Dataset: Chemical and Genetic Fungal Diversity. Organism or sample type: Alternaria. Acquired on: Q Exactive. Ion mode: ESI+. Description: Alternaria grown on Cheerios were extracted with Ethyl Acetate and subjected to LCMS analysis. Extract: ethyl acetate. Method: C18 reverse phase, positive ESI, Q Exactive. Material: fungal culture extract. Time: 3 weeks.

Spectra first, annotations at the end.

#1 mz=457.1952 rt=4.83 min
86.096	13	C5H12N+
152.107	5	C9H14NO+
156.101	4
167.063	5
168.101	7	C9H14NO2+
175.075	13	C11H11O2+
180.101	4	C10H14NO2+
187.075	4
189.090	3
197.128	11	C10H17N2O2+
215.070	5	C13H11O3+
217.085	9	C13H13O3+
243.064	100	C14H11O4+
244.068	9
245.080	5	C14H13O4+
258.112	3
260.091	34	C14H14NO4+ (loss of C10H15NO3)
271.059	13	C15H11O5+ (loss of C9H18N2O2)
272.064	6
273.075	12	C15H13O5+ (loss of C9H16N2O2)
308.091	6	C18H14NO4+ (loss of C6H15NO3)
326.101	4	C18H16NO5+ (loss of C6H13NO2)
394.163	7	C23H24NO5+ (loss of CH5NO2)
403.166	3
413.206	26	C23H29N2O5+ (loss of CO2)
414.209	4
421.176	13
422.167	3
438.153	8
439.186	76	C24H27N2O6+ (loss of H2O)
440.189	13
457.198	9	C24H29N2O7+ (precursor)
#2 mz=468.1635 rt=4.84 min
57.070	6	C4H9+
86.096	16	C5H12N+
154.086	93	C8H12NO2+
166.086	8	C9H12NO2+
222.039	4
241.085	10	C15H13O3+
257.080	46	C15H13O4+
269.080	33	C16H13O4+ (loss of C9H13NO4)
273.074	7	C15H13O5+ (loss of C10H13NO3)
278.101	31	C14H16NO5+ (loss of C11H10O3)
281.080	5	C17H13O4+ (loss of C8H13NO4)
283.096	5	C17H15O4+ (loss of C8H11NO4)
293.080	4	C18H13O4+ (loss of C7H13NO4)
295.059	7	C17H11O5+ (loss of C8H15NO3)
296.091	9	C17H14NO4+ (loss of C8H12O4)
297.071	7
309.075	44	C18H13O5+ (loss of C7H13NO3)
310.077	5
321.074	7	C19H13O5+ (loss of C6H13NO3)
322.108	5	C19H16NO4+ (loss of C6H10O4)
324.086	5	C18H14NO5+ (loss of C7H12O3)
337.069	10	C19H13O6+ (loss of C6H13NO2)
376.154	10	C23H22NO4+ (loss of C2H4O4)
384.142	5	C21H22NO6+ (loss of C4H4O2)
396.179	6	C23H26NO5+ (loss of C2O3)
404.148	30	C24H22NO5+ (loss of CH2O2 + H2O)
405.136	7
422.158	100	C24H24NO6+ (loss of CH2O2)
423.162	15
424.174	29	C24H26NO6+ (loss of CO2)
425.177	4
426.141	4
432.143	11	C25H22NO6+ (loss of 2 H2O)
450.155	58	C25H24NO7+ (loss of H2O)
451.159	9
468.165	85	C25H26NO8+ (precursor)
#3 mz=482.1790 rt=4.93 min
86.096	9	C5H12N+
104.107	5	C5H14NO+
119.049	4
121.064	15	C8H9O+
149.059	4
156.101	70	C8H14NO2+
243.065	4	C14H11O4+
253.085	17	C16H13O3+
255.065	8	C15H11O4+
269.080	8	C16H13O4+
271.060	5	C15H11O5+
271.096	16	C16H15O4+
272.093	4
273.075	31	C15H13O5+
281.080	3
283.096	44	C17H15O4+ (loss of C9H13NO4)
284.099	4
286.082	4
289.068	5
299.090	26	C17H15O5+ (loss of C9H13NO3)
301.105	4	C17H17O5+ (loss of C9H11NO3)
309.074	6	C18H13O5+ (loss of C8H15NO3)
323.090	23	C19H15O5+ (loss of C7H13NO3)
327.085	6	C18H15O6+ (loss of C8H13NO2)
337.069	6	C19H13O6+ (loss of C7H15NO2)
402.132	4	C24H20NO5+ (loss of C2H8O3)
403.112	3
404.148	34	C24H22NO5+ (loss of C2H6O3)
405.151	5
422.158	33	C24H24NO6+ (loss of C2H4O2)
423.163	5
436.174	100	C25H26NO6+ (loss of CH2O2)
437.177	17
450.153	5	C25H24NO7+ (loss of CH4O)
464.171	30
465.173	5
#4 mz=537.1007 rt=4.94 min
71.049	3
151.039	6	C8H7O3+
191.070	5	C11H11O3+
193.049	4	C10H9O4+
203.106	5
207.065	9	C11H11O4+
219.064	4	C12H11O4+
257.044	14	C14H9O5+
313.033	6	C16H9O7+
347.221	7
429.095	3
445.090	6	C25H17O8+ (loss of C2H4O4)
463.101	6	C25H19O9+ (loss of C2H2O3)
473.085	83	C26H17O9+ (loss of CH2O2 + H2O)
474.088	15
491.096	100	C26H19O10+ (loss of CH2O2)
492.099	15
519.088	9
#5 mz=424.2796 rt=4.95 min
128.070	5	C6H10NO2+
197.128	4
220.169	17	C14H22NO+
265.190	100	C15H25N2O2+ (loss of C7H13NO3)
266.194	10
282.075	3
293.185	17	C16H25N2O3+ (loss of C6H13NO2)
424.278	19	C22H38N3O5+ (precursor)
#6 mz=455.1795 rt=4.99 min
97.065	4
142.086	28	C7H12NO2+
166.086	3
173.096	5	C12H13O+
203.106	3
271.059	5	C15H11O5+ (loss of C9H16N2O2)
272.091	9	C15H14NO4+ (loss of C9H13NO3)
282.075	4	C16H12NO4+ (loss of C8H15NO3)
296.091	100	C17H14NO4+ (loss of C7H13NO3)
297.094	10
338.101	7	C19H16NO5+ (loss of C5H11NO2)
366.168	4
392.148	12	C23H22NO5+ (loss of CH5NO2)
410.193	4
420.143	4
437.169	43	C24H25N2O6+ (loss of H2O)
438.170	8
455.178	27	C24H27N2O7+ (precursor)
#7 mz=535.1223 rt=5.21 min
81.070	9	C6H9+
95.085	10	C7H11+
189.091	10	C12H13O2+
190.062	19	C11H10O3+•
191.070	11	C11H11O3+
206.057	17	C11H10O4+•
217.049	15	C12H9O4+
219.065	24	C12H11O4+
243.065	97	C14H11O4+
244.068	9
245.044	9	C13H9O5+
247.132	30
255.065	26	C15H11O4+
259.060	11	C14H11O5+
263.054	9	C13H11O6+
271.060	26	C15H11O5+
272.065	11
273.075	81	C15H13O5+
283.059	69	C16H11O5+
284.064	9
311.054	79	C17H11O6+
312.060	13
315.085	10	C17H15O6+
345.205	30
346.208	8
354.271	12
458.126	22
471.106	100	C27H19O8+ (loss of CH2O2 + H2O)
472.108	16
475.101	12	C26H19O9+ (loss of C2H4O2)
489.117	70	C27H21O9+ (loss of CH2O2)
490.120	12
499.102	10	C28H19O9+ (loss of 2 H2O)
517.112	71	C28H21O10+ (loss of H2O)
518.114	10
535.123	12	C28H23O11+ (precursor)
#8 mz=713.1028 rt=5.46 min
273.075	4
282.075	8
296.056	4
298.049	3
310.071	3
326.011	11
327.017	3
392.065	3
448.128	3
564.096	3
565.067	5
579.082	4
580.091	5
593.063	9
594.070	3
607.077	5
608.080	31
609.084	9
621.056	4
626.075	3
636.080	18
637.085	5
654.092	5
680.068	3
681.076	5	C24H16F3N8O13+ (loss of CH4O)
695.093	80	C25H18F3N8O13+ (loss of H2O)
696.098	31
713.104	100	C25H20F3N8O14+ (precursor)
#9 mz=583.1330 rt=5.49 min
193.049	6
209.044	6
217.049	3
243.064	8
244.071	4
249.065	5
255.064	5
265.060	21
266.068	19
270.052	10
271.059	15
272.079	3
273.075	8
277.060	100
278.066	23
279.076	8
283.059	25
284.064	3
287.055	3
289.070	6
318.062	8
319.069	4
473.113	3
491.123	11	C19H17F2N8O6+ (loss of C2H4O4)
501.106	5
504.091	3
519.117	18	C20H17F2N8O7+ (loss of CH2O2 + H2O)
521.133	12	C20H19F2N8O7+ (loss of CH2O3)
523.089	4
529.106	7
537.129	7	C20H19F2N8O8+ (loss of CH2O2)
547.112	91	C21H17F2N8O8+ (loss of 2 H2O)
548.116	16
550.099	5
565.122	94	C21H19F2N8O9+ (loss of H2O)
566.126	15
#10 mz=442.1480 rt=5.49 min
81.070	3
85.065	3
86.096	7	C5H12N+
95.085	5	C7H11+
97.065	5	C6H9O+
100.075	35	C5H10NO+
107.085	3
121.064	3
123.080	3
138.091	21	C8H12NO+
150.091	6	C9H12NO+
152.070	7	C8H10NO2+
156.102	22	C8H14NO2+
168.101	22	C9H14NO2+
173.096	4	C12H13O+
265.158	4	C19H21O+ (loss of C4H3NO7)
275.054	91	C14H11O6+ (loss of C9H13NO2)
276.058	8
283.169	3
287.054	12	C15H11O6+ (loss of C8H13NO2)
297.075	13	C17H13O5+ (loss of C6H11NO3)
311.054	7	C17H11O6+ (loss of C6H13NO2)
325.069	7	C18H13O6+ (loss of C5H11NO2)
398.158	9	C22H24NO6+ (loss of CO2)
406.127	24	C23H20NO6+ (loss of 2 H2O)
407.132	3
407.256	6
423.246	5
424.138	33	C23H22NO7+ (loss of H2O)
425.143	5
425.266	8
442.148	100	C23H24NO8+ (precursor)
#11 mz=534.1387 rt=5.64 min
151.039	27	C8H7O3+
179.033	30	C9H7O4+
195.028	17	C9H7O5+
295.095	11	C18H15O4+
297.076	3
305.079	4	C19H13O4+
321.075	5	C19H13O5+
323.054	3
323.089	16
404.066	3
405.072	3
410.075	4
425.102	9	C26H17O6+ (loss of C2H7NO4)
427.116	13	C26H19O6+ (loss of C2H5NO4)
429.095	33	C25H17O7+ (loss of C3H7NO3)
430.099	5
437.100	5	C27H17O6+ (loss of CH7NO4)
438.068	5
453.095	24	C27H17O7+ (loss of CH7NO3)
454.101	6
455.111	26	C27H19O7+ (loss of CH5NO3)
456.118	4
457.091	37	C26H17O8+ (loss of C2H7NO2)
458.095	6
460.128	4
466.067	5
471.106	12	C27H19O8+ (loss of CH5NO2)
481.090	68	C28H17O8+ (loss of 2 H2O + NH3)
482.094	12
492.154	3
499.101	100	C28H19O9+ (loss of H2O + NH3)
500.104	16
517.112	36	C28H21O10+ (loss of NH3)
518.115	5
#12 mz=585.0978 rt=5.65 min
198.112	1
229.047	6	C11H10NaO4+
254.052	1
272.081	1	C17H13NaO2+•
273.074	1	C15H13O5+
280.033	3	C14H9NaO5+•
293.041	1	C15H10NaO5+
298.044	2	C14H11NaO6+•
309.036	2	C15H10NaO6+
310.043	2	C15H11NaO6+•
335.052	2	C17H12NaO6+
388.210	1
392.067	2
448.131	2
467.112	1	C28H19O7+ (loss of CH3NaO5)
481.089	2
493.089	2
495.104	2	C27H20NaO8+ (loss of C2H2O4)
509.086	4	C29H17O9+ (loss of H5NaO3)
511.103	1
513.115	6	C27H22NaO9+ (loss of C2O3)
521.083	2	C28H18NaO9+ (loss of CH2O2 + H2O)
523.099	3	C28H20NaO9+ (loss of CH2O3)
526.088	1
527.096	7	C29H19O10+ (loss of H3NaO2)
529.106	2
539.095	3	C28H20NaO10+ (loss of CH2O2)
541.110	10	C28H22NaO10+ (loss of CO2)
542.116	1
549.076	2
552.062	2
557.103	6	C28H22NaO11+ (loss of CO)
567.088	14	C29H20NaO11+ (loss of H2O)
568.097	5	C29H21NaO11+•
570.079	2
585.099	100	C29H22NaO12+ (precursor)
#13 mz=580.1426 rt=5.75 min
86.060	5
114.055	13
168.174	6
194.117	12	C11H16NO2+
231.065	9	C13H11O4+
233.043	7	C12H9O5+
243.064	12	C14H11O4+
258.052	5
259.059	34	C14H11O5+
271.059	5	C15H11O5+
287.054	55	C15H11O6+
288.060	9
289.070	7	C15H13O6+
297.074	8	C17H13O5+
425.102	5
427.117	6	C26H19O6+ (loss of C3H7NO6)
443.112	10	C26H19O7+ (loss of C3H7NO5)
445.128	5	C26H21O7+ (loss of C3H5NO5)
453.096	7	C27H17O7+ (loss of C2H9NO5)
453.305	9
455.112	8	C27H19O7+ (loss of C2H7NO5)
471.106	31	C27H19O8+ (loss of C2H7NO4)
472.109	5
473.122	6	C27H21O8+ (loss of C2H5NO4)
481.091	13	C28H17O8+ (loss of CH9NO4)
483.106	10	C28H19O8+ (loss of CH7NO4)
489.117	5	C27H21O9+ (loss of C2H5NO3)
499.101	27	C28H19O9+ (loss of CH7NO3)
500.104	5
501.117	20	C28H21O9+ (loss of CH5NO3)
509.085	17	C29H17O9+ (loss of H9NO3)
517.111	11	C28H21O10+ (loss of CH5NO2)
527.096	100	C29H19O10+ (loss of 2 H2O + NH3)
528.099	15
545.106	68	C29H21O11+ (loss of H2O + NH3)
546.110	10
#14 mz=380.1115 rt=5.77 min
108.044	3	C6H6NO+
120.044	6	C7H6NO+
134.060	2	C8H8NO+
162.055	5	C9H8NO2+
163.075	3	C10H11O2+
191.070	48	C11H11O3+ (loss of C10H7NO3)
192.073	3
215.070	2
217.085	2	C13H13O3+ (loss of C8H5NO3)
219.065	16	C12H11O4+ (loss of C9H7NO2)
240.966	2
243.065	4	C14H11O4+ (loss of C7H7NO2)
261.075	6	C14H13O5+ (loss of C7H5NO)
271.059	4	C15H11O5+ (loss of C6H7NO)
316.096	2	C20H14NO3+ (loss of CH2O2 + H2O)
319.083	3
320.090	3	C19H14NO4+ (loss of C2H4O2)
334.107	19	C20H16NO4+ (loss of CH2O2)
335.110	3
337.093	3
338.100	2
344.091	6	C21H14NO4+ (loss of 2 H2O)
347.078	9	C20H13NO5+•
352.117	3	C20H18NO5+ (loss of CO)
362.101	23	C21H16NO5+ (loss of H2O)
363.105	3
365.088	4
380.112	100	C21H18NO6+ (precursor)
#15 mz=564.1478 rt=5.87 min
243.064	24	C14H11O4+
257.045	3
259.060	4
271.059	13	C15H11O5+
272.066	8
273.075	3
275.057	5
454.151	4
455.111	4
470.098	4
483.106	6	C28H19O8+ (loss of CH7NO3)
485.121	100	C28H21O8+ (loss of CH5NO3)
486.126	16
501.117	4
529.111	56	C29H21O10+ (loss of H2O + NH3)
530.115	10
#16 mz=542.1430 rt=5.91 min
395.113	3
498.056	4
499.063	12
500.068	9
506.122	100	C30H20NO7+ (loss of 2 H2O)
507.125	16
509.109	40	C29H19NO8+•
510.113	6
513.081	3
514.084	4
524.132	60	C30H22NO8+ (loss of H2O)
525.138	11
527.120	20	C29H21NO9+•
528.123	3
542.144	31	C30H24NO9+ (precursor)
#17 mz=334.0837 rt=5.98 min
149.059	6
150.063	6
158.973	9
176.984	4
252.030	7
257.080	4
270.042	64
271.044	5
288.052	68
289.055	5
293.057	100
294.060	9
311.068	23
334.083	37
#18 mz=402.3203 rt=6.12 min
55.054	5	C4H7+
57.070	9	C4H9+
60.045	85	C2H6NO+
67.054	8	C5H7+
69.070	6	C5H9+
71.085	6	C5H11+
81.070	15	C6H9+
83.085	7	C6H11+
86.060	9	C4H8NO+
87.044	7	C4H7O2+
93.070	8	C7H9+
95.085	23	C7H11+
98.060	5	C5H8NO+
105.070	6	C8H9+
107.085	10	C8H11+
109.101	13	C8H13+
119.085	10	C9H11+
121.101	8	C9H13+
123.080	4	C8H11O+
123.116	4	C9H15+
128.070	26	C6H10NO2+
133.101	6	C10H13+
135.080	64	C9H11O+
135.116	5	C10H15+
145.101	5	C11H13+
146.081	100	C6H12NO3+
159.117	6	C12H15+
264.268	5	C18H34N+ (loss of C4H10O5)
267.137	9
270.278	5	C17H36NO+ (loss of C5H8O4)
282.278	31	C18H36NO+ (loss of C4H8O4)
300.289	31	C18H38NO2+ (loss of C4H6O3)
336.288	6	C21H38NO2+ (loss of CH6O3)
366.299	5	C22H40NO3+ (loss of 2 H2O)
384.309	9	C22H42NO4+ (loss of H2O)
402.320	83	C22H44NO5+ (precursor)

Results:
1 (457.1952): Tentative composition C24H29N2O7+.
2 (468.1635): Ion formula C25H26NO8+; adduct and structure open.
3 (482.1790): Ion formula C26H28NO8+; adduct and structure open.
4 (537.1007): Ion C27H21O12+, likely [M+H]+ of C27H20O12; structure open.
5 (424.2796): Ion C22H38N3O5+, likely [M+H]+ of C22H37N3O5; structure open.
6 (455.1795): Ion C24H27N2O7+, likely [M+H]+ of C24H26N2O7; structure open.
Structure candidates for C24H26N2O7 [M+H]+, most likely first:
- CCC(C)C(NC(=O)CNC(=O)COc1ccc2c(oc(=O)c3ccccc32)c1C)C(=O)O: 21%
- not listed: 79%
7 (535.1223): Ion C28H23O11+, likely [M+H]+ of C28H22O11; structure open.
Structure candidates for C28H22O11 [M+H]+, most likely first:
- ustilaginoidin I, Cc1cc(=O)c2c(O)c3c(cc2o1)C(c1c(O)cc(O)c2c(O)c4c(cc12)OC(CO)CC4=O)C(O)=CC3O: 18%
- not listed: 82%
8 (713.1028): Formula C25H19F3N8O14 ([M+H]+), rings plus double bonds: 19. No structure assigned.
9 (583.1330): Formula C21H20F2N8O10 ([M+H]+), rings plus double bonds: 15. No structure assigned.
10 (442.1480): Tentative composition C23H24NO8+.
11 (534.1387): Ion C28H24NO10+, likely [M+NH4]+ of C28H20O10; structure open.
12 (585.0978): Ion C29H22NaO12+, likely [M+Na]+ of C29H22O12; structure open.
13 (580.1426): Ion C29H26NO12+, likely [M+NH4]+ of C29H22O12; structure open.
14 (380.1115): Ion C21H18NO6+, likely [M+H]+ of C21H17NO6; structure open.
15 (564.1478): Ion C29H26NO11+, likely [M+NH4]+ of C29H22O11; structure open.
16 (542.1430): Ion formula C30H24NO9+; adduct and structure open.
17 (334.0837): No annotation.
18 (402.3203): Ion formula C22H44NO5+; adduct and structure open.
